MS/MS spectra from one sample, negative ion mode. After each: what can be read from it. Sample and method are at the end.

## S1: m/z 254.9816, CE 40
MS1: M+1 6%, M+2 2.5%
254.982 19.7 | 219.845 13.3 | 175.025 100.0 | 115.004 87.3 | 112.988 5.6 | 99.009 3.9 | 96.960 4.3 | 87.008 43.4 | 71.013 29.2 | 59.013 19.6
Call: Ion C6H7O9S-, likely [M-H]- of C6H8O9S; structure open. RT = 1.4 min.
Peaks: 254.982 C6H7O9S- (precursor); 175.025 C6H7O6- (SO3 lost); 115.004 C4H3O4-; 112.988 C4HO4-; 96.960 HO4S-; 87.008 C3H3O3-; 71.013 C3H3O2-; 59.013 C2H3O2-
Candidates for C6H8O9S [M-H]-, with the chance of each: 0.17 ascorbic acid 2-sulfate, O=C1OC(C(O)CO)C(O)=C1OS(=O)(=O)O; 0.13 Ascorbic acid 3-sulfate, O=C1OC(C(O)CO)C(OS(=O)(=O)O)=C1O; 0.70 not listed

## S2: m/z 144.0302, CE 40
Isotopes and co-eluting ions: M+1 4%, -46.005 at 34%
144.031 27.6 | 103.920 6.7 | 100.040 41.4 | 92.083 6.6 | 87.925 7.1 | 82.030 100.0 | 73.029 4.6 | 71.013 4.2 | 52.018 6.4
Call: Ion formula C5H6NO4-; adduct and structure open. RT = 1.4 min.
Peaks: 144.031 C5H6NO4- (precursor); 100.040 C4H6NO2- (CO2 lost); 82.030 C4H4NO- (CH2O3 lost); 73.029 C3H5O2- (C2HNO2 lost); 71.013 C3H3O2- (C2H3NO2 lost); 52.018 C3H2N- (C2H4O4 lost)

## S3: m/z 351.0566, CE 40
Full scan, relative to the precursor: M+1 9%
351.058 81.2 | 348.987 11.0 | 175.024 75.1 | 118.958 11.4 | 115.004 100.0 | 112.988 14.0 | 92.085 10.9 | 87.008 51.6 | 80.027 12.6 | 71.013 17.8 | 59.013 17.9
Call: Ion formula C12H15O12-; adduct and structure open. Class: Dihydrofurans. RT = 1.4 min.
Peaks: 351.058 C12H15O12- (precursor); 175.024 C6H7O6-; 115.004 C4H3O4-; 112.988 C4HO4-; 87.008 C3H3O3-; 80.027 C5H4O-•; 71.013 C3H3O2-; 59.013 C2H3O2-

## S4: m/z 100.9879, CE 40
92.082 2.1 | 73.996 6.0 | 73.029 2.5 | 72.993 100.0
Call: Ion C3HO4-, likely [M-H]- of C3H2O4; structure open. RT = 1.4 min.
Peaks: 72.993 C2HO3- (CO lost)
Candidates for C3H2O4 [M-H]-, with the chance of each: 0.18 4-hydroxyoxetane-2,3-dione, O=C1OC(O)C1=O; 0.12 2,5,6-trioxatricyclo[2.1.1.01,4]hexan-3-ol, OC1OC23OC12O3; 0.05 formyl 2-oxoacetate, O=COC(=O)C=O; 0.65 not listed

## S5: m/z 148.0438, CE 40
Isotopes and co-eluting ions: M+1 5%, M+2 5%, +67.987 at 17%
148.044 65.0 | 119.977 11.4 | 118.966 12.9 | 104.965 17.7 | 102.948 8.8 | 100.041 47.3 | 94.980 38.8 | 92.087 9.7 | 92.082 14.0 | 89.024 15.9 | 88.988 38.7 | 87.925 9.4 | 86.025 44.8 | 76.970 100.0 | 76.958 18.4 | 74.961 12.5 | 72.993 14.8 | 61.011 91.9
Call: Ion C5H10NO2S-, likely [M-H]- of C5H11NO2S; structure open. RT = 1.5 min.
Peaks: 148.044 C5H10NO2S- (precursor); 100.041 C4H6NO2- (CH4S lost); 86.025 C3H4NO2- (C2H6S lost); 76.970 CHO2S- (C4H9N lost); 61.011 C2H5S- (C3H5NO2 lost)
Candidates for C5H11NO2S [M-H]-, with the chance of each: 0.19 S-Ethyl-cysteine, CCSCC(N)C(=O)O; 0.07 2-amino-3-dimethylsulfoniopropanoate, C[S+](C)CC(N)C(=O)[O-]; 0.74 not listed

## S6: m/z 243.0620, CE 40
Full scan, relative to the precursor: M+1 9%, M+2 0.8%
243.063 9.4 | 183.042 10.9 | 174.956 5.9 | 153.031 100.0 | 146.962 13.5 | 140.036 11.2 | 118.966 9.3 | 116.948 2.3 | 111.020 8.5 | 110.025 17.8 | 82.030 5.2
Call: Tentative: Pseudouridine (C9H12N2O6, [M-H]-), c1(O)ncc(C2OC(CO)C(O)C2O)c(O)n1, or a close isomer. Class: Nucleosides, nucleotides, and analogues > Nucleoside and nucleotide analogues. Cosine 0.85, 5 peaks. RT = 1.5 min.
Peaks: 243.063 C9H11N2O6- (precursor); 183.042 C7H7N2O4- (C2H4O2 lost); 153.031 C6H5N2O3- (C3H6O3 lost); 140.036 C6H6NO3-; 111.020 C4H3N2O2-; 110.025 C5H4NO2-

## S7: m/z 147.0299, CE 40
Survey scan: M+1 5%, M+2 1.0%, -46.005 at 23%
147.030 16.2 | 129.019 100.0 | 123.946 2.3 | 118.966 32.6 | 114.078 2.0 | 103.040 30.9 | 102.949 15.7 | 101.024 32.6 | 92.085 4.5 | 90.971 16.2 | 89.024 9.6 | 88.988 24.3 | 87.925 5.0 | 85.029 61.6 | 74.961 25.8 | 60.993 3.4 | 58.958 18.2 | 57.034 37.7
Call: Ion formula C5H7O5-; adduct and structure open. RT = 1.5 min.
Peaks: 147.030 C5H7O5- (precursor); 129.019 C5H5O4- (H2O lost); 103.040 C4H7O3- (CO2 lost); 101.024 C4H5O3- (CH2O2 lost); 89.024 C3H5O3- (C2H2O2 lost); 88.988 C2HO4- (C3H6O lost); 85.029 C4H5O2- (CH2O3 lost); 57.034 C3H5O- (C2H2O4 lost)

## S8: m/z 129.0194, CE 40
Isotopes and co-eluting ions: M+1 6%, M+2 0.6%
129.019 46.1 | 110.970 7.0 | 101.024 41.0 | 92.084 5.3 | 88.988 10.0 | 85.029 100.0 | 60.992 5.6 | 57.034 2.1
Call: Ion C5H5O4-, likely [M-H]- of C5H6O4; structure open. RT = 1.6 min.
Peaks: 129.019 C5H5O4- (precursor); 101.024 C4H5O3- (CO lost); 88.988 C2HO4- (C3H4 lost); 85.029 C4H5O2- (CO2 lost); 60.992 CHO3- (C4H4O lost)
Candidates for C5H6O4 [M-H]-, with the chance of each: 0.41 Citraconic acid, CC(=CC(=O)O)C(=O)O; 0.07 2-methyl-3,4-dioxobutanoic acid, CC(C(=O)O)C(=O)C=O; 0.04 O=C1CCC(C(=O)O)O1; 0.04 2,5-dioxopentanoic acid, O=CCCC(=O)C(=O)O; 0.44 not listed

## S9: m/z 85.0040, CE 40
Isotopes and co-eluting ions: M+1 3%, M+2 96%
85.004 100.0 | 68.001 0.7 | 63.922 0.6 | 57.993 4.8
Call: Ion C2HN2O2-, likely [M-H]- of C2H2N2O2; structure open. RT = 1.7 min.
Peaks: 85.004 C2HN2O2- (precursor); 68.001 C2N2O-•; 57.993 CNO2- (HCN lost)

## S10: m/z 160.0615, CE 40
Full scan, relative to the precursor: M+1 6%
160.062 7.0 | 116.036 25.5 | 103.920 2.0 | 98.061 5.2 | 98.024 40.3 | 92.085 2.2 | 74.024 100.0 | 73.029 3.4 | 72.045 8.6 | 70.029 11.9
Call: [M-H]- of C6H11NO4; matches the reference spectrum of OC(C)=NC(C(=O)O)C(C)O. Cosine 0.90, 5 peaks. RT = 1.7 min.
Peaks: 160.062 C6H10NO4- (precursor); 116.036 C4H6NO3- (C2H4O lost); 98.024 C4H4NO2- (C2H6O2 lost); 74.024 C2H4NO2- glycinate; 72.045 C3H6NO- (C3H4O3 lost); 70.029 C3H4NO- (C3H6O3 lost)

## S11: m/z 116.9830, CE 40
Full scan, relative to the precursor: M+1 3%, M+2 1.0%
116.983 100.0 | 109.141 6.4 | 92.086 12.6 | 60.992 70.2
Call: Ion C3HO5-, likely [M-H]- of C3H2O5; structure open. Class: Carboxylic acids and derivatives. RT = 1.8 min.
Peaks: 116.983 C3HO5- (precursor); 60.992 CHO3- (C2O2 lost)
Candidates for C3H2O5 [M-H]-, with the chance of each: 0.15 carboxy 2-oxoacetate, O=CC(=O)OC(=O)O; 0.14 O=C1OC(=O)C(O)O1 (in silico); 0.04 3,3-dihydroxyoxetane-2,4-dione, O=C1OC(=O)C1(O)O; 0.67 not listed

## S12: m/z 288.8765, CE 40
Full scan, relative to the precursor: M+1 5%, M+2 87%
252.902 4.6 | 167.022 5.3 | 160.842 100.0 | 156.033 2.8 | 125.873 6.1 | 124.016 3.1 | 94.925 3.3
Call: Unassigned. RT = 1.8 min

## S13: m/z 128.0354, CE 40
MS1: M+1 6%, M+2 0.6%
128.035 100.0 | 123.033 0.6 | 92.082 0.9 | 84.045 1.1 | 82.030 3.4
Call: Ion formula C5H6NO3-; adduct and structure open. RT = 1.8 min.
Peaks: 128.035 C5H6NO3- (precursor); 84.045 C4H6NO- (CO2 lost); 82.030 C4H4NO- (CH2O2 lost)

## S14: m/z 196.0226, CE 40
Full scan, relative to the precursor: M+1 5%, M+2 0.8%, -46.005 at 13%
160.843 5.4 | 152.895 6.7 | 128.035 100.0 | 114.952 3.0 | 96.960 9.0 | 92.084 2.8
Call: Ion formula C6H7NNaO5-; adduct and structure open. Class: Carboxylic acids and derivatives. Another ion of the same compound would help confirm this. RT = 1.8 min.
Peaks: 128.035 C5H6NO3- (CHNaO2 lost)

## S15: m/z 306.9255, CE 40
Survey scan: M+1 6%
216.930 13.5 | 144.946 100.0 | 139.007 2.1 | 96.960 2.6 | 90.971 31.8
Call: Not annotated. RT = 1.8 min

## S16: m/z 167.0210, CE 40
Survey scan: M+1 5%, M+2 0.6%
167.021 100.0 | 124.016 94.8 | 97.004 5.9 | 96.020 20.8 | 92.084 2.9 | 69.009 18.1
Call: Level 2: Uric acid | C5H4N4O3 | [M-H]- | c12[nH]c(=O)[nH]c(=O)c1[nH]c(=O)[nH]2. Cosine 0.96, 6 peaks. RT = 1.8 min.
Peaks: 167.021 C5H3N4O3- (precursor); 124.016 C4H2N3O2- (HNCO lost); 97.004 C3HN2O2- (C2H2N2O lost); 96.020 C3H2N3O- (C2HNO2 lost); 69.009 C2HN2O- (C3H2N2O2 lost)

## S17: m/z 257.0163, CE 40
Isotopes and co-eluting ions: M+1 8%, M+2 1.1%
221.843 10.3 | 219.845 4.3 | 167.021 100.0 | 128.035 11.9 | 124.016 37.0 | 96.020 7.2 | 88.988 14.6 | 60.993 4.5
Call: Best ion formula, uncertain: C7H5N4O7-. RT = 1.8 min.
Peaks: 167.021 C5H3N4O3- (C2H2O4 lost); 124.016 C4H2N3O2-; 96.020 C3H2N3O-; 88.988 C2HO4-; 60.993 CHO3-

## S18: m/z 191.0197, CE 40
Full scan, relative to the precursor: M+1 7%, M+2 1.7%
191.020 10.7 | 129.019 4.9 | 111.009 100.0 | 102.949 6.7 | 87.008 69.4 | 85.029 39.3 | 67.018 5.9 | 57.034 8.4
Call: Putatively Citric acid (C6H8O7, [M-H]-): C(O)(CC(=O)O)(CC(=O)O)C(=O)O. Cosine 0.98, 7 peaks. RT = 1.9 min.
Peaks: 191.020 C6H7O7- (precursor); 129.019 C5H5O4- (CH2O3 lost); 111.009 C5H3O3- (CH4O4 lost); 87.008 C3H3O3-; 85.029 C4H5O2-; 67.018 C4H3O-; 57.034 C3H5O-

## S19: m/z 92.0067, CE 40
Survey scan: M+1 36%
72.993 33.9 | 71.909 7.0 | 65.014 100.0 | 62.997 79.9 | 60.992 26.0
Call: Unassigned. RT = 2.0 min

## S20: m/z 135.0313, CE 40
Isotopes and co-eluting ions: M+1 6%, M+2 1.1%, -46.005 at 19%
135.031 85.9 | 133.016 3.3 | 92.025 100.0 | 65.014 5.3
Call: Ion formula C5H3N4O-; adduct and structure open. Class: Imidazopyrimidines. RT = 2.0 min.
Peaks: 135.031 C5H3N4O- (precursor); 92.025 C4H2N3- (HNCO lost); 65.014 C3HN2- (C2H2N2O lost)

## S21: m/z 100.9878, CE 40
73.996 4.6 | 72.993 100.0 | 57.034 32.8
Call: Ion C3HO4-, likely [M-H]- of C3H2O4; structure open. RT = 2.0 min.
Peaks: 72.993 C2HO3- (CO lost)
Candidates, with the chance of each: 0.13 4-hydroxyoxetane-2,3-dione, O=C1OC(O)C1=O as [M-H]-; 0.09 2,3-Dioxopropanoic acid, O=CC(=O)C(=O)O as [M-H]-; 0.06 2,5,6-trioxatricyclo[2.1.1.01,4]hexan-3-ol, OC1OC23OC12O3 as [M-H]-; 0.04 formyl 2-oxoacetate, O=COC(=O)C=O as [M-H]-; 0.03 Tartronic acid, O=C(O)C(O)C(=O)O as [M-H-H2O]-; 0.65 not listed

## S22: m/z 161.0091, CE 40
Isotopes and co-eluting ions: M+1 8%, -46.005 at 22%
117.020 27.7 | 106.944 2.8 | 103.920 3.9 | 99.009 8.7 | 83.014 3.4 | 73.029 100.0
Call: Ion formula C5H5O6-; adduct and structure open. RT = 2.0 min.
Peaks: 117.020 C4H5O4- (CO2 lost); 99.009 C4H3O3- (CH2O3 lost); 73.029 C3H5O2- (C2O4 lost)

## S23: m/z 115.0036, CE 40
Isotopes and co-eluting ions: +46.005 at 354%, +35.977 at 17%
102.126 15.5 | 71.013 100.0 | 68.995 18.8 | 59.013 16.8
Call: Ion formula C4H3O4-; adduct and structure open. RT = 2.1 min.
Peaks: 71.013 C3H3O2- (CO2 lost); 59.013 C2H3O2- (C2O2 lost)

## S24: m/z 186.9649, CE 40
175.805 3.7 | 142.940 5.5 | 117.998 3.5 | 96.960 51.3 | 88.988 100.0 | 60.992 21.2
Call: Unknown. RT = 2.1 min

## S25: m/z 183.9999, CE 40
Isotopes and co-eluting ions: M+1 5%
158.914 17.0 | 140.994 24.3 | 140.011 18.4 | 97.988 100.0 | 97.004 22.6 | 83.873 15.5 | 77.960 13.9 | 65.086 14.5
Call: Ion C5H2N3O5-, likely [M-H]- of C5H3N3O5; structure open. RT = 2.2 min.
Peaks: 140.994 C4HN2O4- (HNCO lost); 140.011 C4H2N3O3- (CO2 lost); 97.988 C3NO3- (C2H2N2O2 lost); 97.004 C3HN2O2- (C2HNO3 lost)
Candidates for C5H3N3O5 [M-H]-, with the chance of each: 0.07 O=C=NC1(O)C(=O)NC(=O)NC1=O (in silico); 0.03 O=C1NC(=O)C2(N1)OC(=O)NC2=O (in silico); 0.90 not listed

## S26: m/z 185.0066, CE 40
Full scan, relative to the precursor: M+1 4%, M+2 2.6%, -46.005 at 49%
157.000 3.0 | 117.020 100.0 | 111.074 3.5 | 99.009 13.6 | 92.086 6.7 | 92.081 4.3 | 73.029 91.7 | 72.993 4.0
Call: Ion formula C5H6NaO6-; adduct and structure open. Another ion of the same compound would help confirm this. RT = 2.3 min.
Peaks: 117.020 C4H5O4- (CHNaO2 lost); 99.009 C4H3O3- (CH3NaO3 lost); 73.029 C3H5O2-; 72.993 C2HO3-

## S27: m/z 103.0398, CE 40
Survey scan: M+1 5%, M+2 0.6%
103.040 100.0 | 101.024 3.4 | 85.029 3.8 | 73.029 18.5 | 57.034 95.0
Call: Ion formula C4H7O3-; adduct and structure open. RT = 2.3 min.
Peaks: 103.040 C4H7O3- (precursor); 73.029 C3H5O2- (CH2O lost); 57.034 C3H5O- (CH2O2 lost)

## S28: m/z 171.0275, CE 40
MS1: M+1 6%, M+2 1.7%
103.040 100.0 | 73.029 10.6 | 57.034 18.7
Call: Ion C5H8NaO5-, likely [M-H+HCOONa]- of C4H8O3; structure open. Another ion of the same compound would help confirm this. RT = 2.3 min.
Peaks: 103.040 C4H7O3- (CHNaO2 lost); 73.029 C3H5O2- (C2H3NaO3 lost); 57.034 C3H5O-

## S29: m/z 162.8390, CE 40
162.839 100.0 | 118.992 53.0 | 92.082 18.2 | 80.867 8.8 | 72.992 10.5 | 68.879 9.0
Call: Unassigned. RT = 2.4 min

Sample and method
Species: Canis lupus familiaris
MS platform: Thermo Q Exactive Orbitrap
Material: serum
Sample: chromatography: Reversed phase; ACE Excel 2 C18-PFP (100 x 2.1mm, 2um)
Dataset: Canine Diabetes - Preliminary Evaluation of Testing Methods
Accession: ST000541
